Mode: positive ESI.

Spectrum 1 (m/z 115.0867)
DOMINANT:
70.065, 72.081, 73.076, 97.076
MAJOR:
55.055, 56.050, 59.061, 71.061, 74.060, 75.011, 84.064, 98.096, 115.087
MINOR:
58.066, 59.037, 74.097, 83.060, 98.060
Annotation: C5H11N2O+; most likely C5H10N2O as [M+H]+. No structure assigned. It comes off at 452 s.
Peak assignments: 115.087 C5H11N2O+ precursor | 98.060 C5H8NO+ | 97.076 C5H9N2+ | 83.060 C4H7N2+ | 74.060 C3H8NO+ | 73.076 C3H9N2+ | 72.081 C4H10N+ | 71.061 C3H7N2+ | 70.065 C4H8N+ | 59.061 C2H7N2+ | 58.066 C3H8N+ | 56.050 C3H6N+ | 55.055 C4H7+

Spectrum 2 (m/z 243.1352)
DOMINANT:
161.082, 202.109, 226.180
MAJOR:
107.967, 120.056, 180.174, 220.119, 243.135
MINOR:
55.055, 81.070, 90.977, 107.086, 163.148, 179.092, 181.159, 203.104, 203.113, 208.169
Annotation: Composition C12H15N6+; not identified further. Another ion of the same compound would help confirm this. It comes off at 454 s.
Peak assignments: 243.135 C12H15N6+ precursor | 203.104 C9H11N6+ | 202.109 C10H12N5+ | 161.082 C8H9N4+ | 120.056 C6H6N3+ | 107.086 C8H11+ | 81.070 C6H9+ | 55.055 C4H7+

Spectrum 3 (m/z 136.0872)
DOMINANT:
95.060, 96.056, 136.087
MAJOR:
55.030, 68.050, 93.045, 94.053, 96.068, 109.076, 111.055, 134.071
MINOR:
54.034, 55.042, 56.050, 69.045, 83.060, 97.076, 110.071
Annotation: Composition C7H10N3+; not identified further. It comes off at 455 s.
Peak assignments: 136.087 C7H10N3+ precursor | 110.071 C5H8N3+ | 109.076 C6H9N2+ | 97.076 C5H9N2+ | 96.056 C4H6N3+ | 95.060 C5H7N2+ | 94.053 C5H6N2+• | 93.045 C5H5N2+ | 83.060 C4H7N2+ | 69.045 C3H5N2+ | 68.050 C4H6N+ | 56.050 C3H6N+ | 55.030 C2H3N2+ | 54.034 C3H4N+

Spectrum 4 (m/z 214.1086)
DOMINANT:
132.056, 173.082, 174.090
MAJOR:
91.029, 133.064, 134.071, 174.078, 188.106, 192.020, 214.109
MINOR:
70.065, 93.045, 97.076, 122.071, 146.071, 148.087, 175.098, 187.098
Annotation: Composition C11H12N5+; not identified further. It comes off at 455 s.
Peak assignments: 214.109 C11H12N5+ precursor | 188.106 C10H12N4+• | 187.098 C10H11N4+ | 175.098 C9H11N4+ | 174.090 C9H10N4+• | 174.078 C8H8N5+ | 173.082 C9H9N4+ | 148.087 C8H10N3+ | 146.071 C8H8N3+ | 134.071 C7H8N3+ | 133.064 C7H7N3+• | 132.056 C7H6N3+ | 122.071 C6H8N3+ | 97.076 C5H9N2+ | 93.045 C5H5N2+ | 91.029 C5H3N2+ | 70.065 C4H8N+

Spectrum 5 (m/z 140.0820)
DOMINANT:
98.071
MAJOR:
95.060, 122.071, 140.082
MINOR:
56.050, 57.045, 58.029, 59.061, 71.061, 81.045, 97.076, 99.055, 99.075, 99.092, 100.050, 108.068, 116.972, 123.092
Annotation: C6H10N3O+; most likely C6H9N3O as [M+H]+. No structure assigned. Class: Organonitrogen compounds. It comes off at 456 s.
Peak assignments: 140.082 C6H10N3O+ precursor | 122.071 C6H8N3+ | 100.050 C3H6N3O+ | 99.055 C4H7N2O+ | 98.071 C4H8N3+ | 97.076 C5H9N2+ | 95.060 C5H7N2+ | 81.045 C4H5N2+ | 71.061 C3H7N2+ | 59.061 C2H7N2+ | 58.029 C2H4NO+ | 57.045 C2H5N2+ | 56.050 C3H6N+

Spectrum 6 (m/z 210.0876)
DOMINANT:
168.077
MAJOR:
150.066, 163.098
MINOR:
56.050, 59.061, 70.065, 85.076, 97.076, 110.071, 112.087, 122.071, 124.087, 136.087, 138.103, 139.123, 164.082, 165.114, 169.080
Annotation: Composition C9H12N3O3+; not identified further. It comes off at 456 s.
Peak assignments: 168.077 C7H10N3O2+ | 164.082 C8H10N3O+ | 150.066 C7H8N3O+ | 138.103 C7H12N3+ | 136.087 C7H10N3+ | 124.087 C6H10N3+ | 122.071 C6H8N3+ | 112.087 C5H10N3+ | 110.071 C5H8N3+ | 97.076 C5H9N2+ | 85.076 C4H9N2+ | 70.065 C4H8N+ | 59.061 C2H7N2+ | 56.050 C3H6N+

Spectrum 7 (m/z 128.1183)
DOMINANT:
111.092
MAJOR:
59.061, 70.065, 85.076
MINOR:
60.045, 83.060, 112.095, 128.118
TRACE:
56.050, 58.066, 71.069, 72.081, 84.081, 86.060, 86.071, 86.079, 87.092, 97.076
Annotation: Composition C6H14N3+; not identified further. It comes off at 456 s.
Chance of each structure for C6H13N3 [M+H]+: 2-(2-methyl-4,5-dihydroimidazol-1-yl)ethanamine, CC1=NCCN1CCN, p=10% | none of these, p=90%
Peak assignments: 128.118 C6H14N3+ precursor | 111.092 C6H11N2+ | 85.076 C4H9N2+ | 83.060 C4H7N2+ | 70.065 C4H8N+ | 59.061 C2H7N2+

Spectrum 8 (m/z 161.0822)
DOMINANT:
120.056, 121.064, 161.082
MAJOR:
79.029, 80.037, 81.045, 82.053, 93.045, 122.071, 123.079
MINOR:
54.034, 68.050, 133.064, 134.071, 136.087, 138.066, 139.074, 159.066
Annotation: Composition C8H9N4+; not identified further. It comes off at 457 s.
Peak assignments: 161.082 C8H9N4+ precursor | 134.071 C7H8N3+ | 122.071 C6H8N3+ | 121.064 C6H7N3+• | 120.056 C6H6N3+ | 93.045 C5H5N2+ | 81.045 C4H5N2+ | 80.037 C4H4N2+• | 79.029 C4H3N2+ | 68.050 C4H6N+ | 54.034 C3H4N+

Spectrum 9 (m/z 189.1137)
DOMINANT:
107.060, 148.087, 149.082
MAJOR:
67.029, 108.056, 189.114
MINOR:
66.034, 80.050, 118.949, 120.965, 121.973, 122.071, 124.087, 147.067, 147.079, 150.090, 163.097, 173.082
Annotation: Ion formula probably C10H13N4+. It comes off at 457 s.
Peak assignments: 189.114 C10H13N4+ precursor | 173.082 C9H9N4+ | 163.097 C8H11N4+ | 149.082 C7H9N4+ | 148.087 C8H10N3+ | 147.067 C7H7N4+ | 124.087 C6H10N3+ | 122.071 C6H8N3+ | 108.056 C5H6N3+ | 107.060 C6H7N2+ | 80.050 C5H6N+ | 67.029 C3H3N2+ | 66.034 C4H4N+

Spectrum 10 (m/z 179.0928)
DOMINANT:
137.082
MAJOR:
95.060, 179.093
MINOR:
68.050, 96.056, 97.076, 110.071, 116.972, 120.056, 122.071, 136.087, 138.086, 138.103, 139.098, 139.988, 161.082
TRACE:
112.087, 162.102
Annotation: Composition C8H11N4O+; not identified further. It comes off at 458 s.
Peak assignments: 179.093 C8H11N4O+ precursor | 161.082 C8H9N4+ | 137.082 C6H9N4+ | 136.087 C7H10N3+ | 122.071 C6H8N3+ | 120.056 C6H6N3+ | 110.071 C5H8N3+ | 97.076 C5H9N2+ | 96.056 C4H6N3+ | 95.060 C5H7N2+ | 68.050 C4H6N+

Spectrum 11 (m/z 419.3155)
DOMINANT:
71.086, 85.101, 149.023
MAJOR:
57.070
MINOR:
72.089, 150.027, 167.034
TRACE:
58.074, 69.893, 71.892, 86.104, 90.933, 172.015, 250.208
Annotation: Formula C26H42O4 ([M+H]+), rings plus double bonds: 6. No structure assigned. It comes off at 458 s.
Peak assignments: 167.034 C8H7O4+ | 149.023 C8H5O3+ | 85.101 C6H13+ | 71.086 C5H11+ | 57.070 C4H9+

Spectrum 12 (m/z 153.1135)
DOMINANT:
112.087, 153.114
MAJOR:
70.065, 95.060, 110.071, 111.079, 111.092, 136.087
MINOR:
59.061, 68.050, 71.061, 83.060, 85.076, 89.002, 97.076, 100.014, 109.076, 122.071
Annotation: Composition C7H13N4+; not identified further. It comes off at 458 s.
Peak assignments: 153.114 C7H13N4+ precursor | 136.087 C7H10N3+ | 122.071 C6H8N3+ | 112.087 C5H10N3+ | 111.092 C6H11N2+ | 110.071 C5H8N3+ | 109.076 C6H9N2+ | 97.076 C5H9N2+ | 95.060 C5H7N2+ | 85.076 C4H9N2+ | 83.060 C4H7N2+ | 71.061 C3H7N2+ | 70.065 C4H8N+ | 68.050 C4H6N+ | 59.061 C2H7N2+

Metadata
Sample origin: Mus sp.
Mass spectrometer: Q Exactive
Preparation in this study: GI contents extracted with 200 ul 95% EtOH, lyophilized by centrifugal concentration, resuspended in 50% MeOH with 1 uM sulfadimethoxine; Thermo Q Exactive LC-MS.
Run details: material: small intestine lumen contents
Study: Mice GI lumen contents
Keywords: Metabolomics, Mice, Mice GI contents
MassIVE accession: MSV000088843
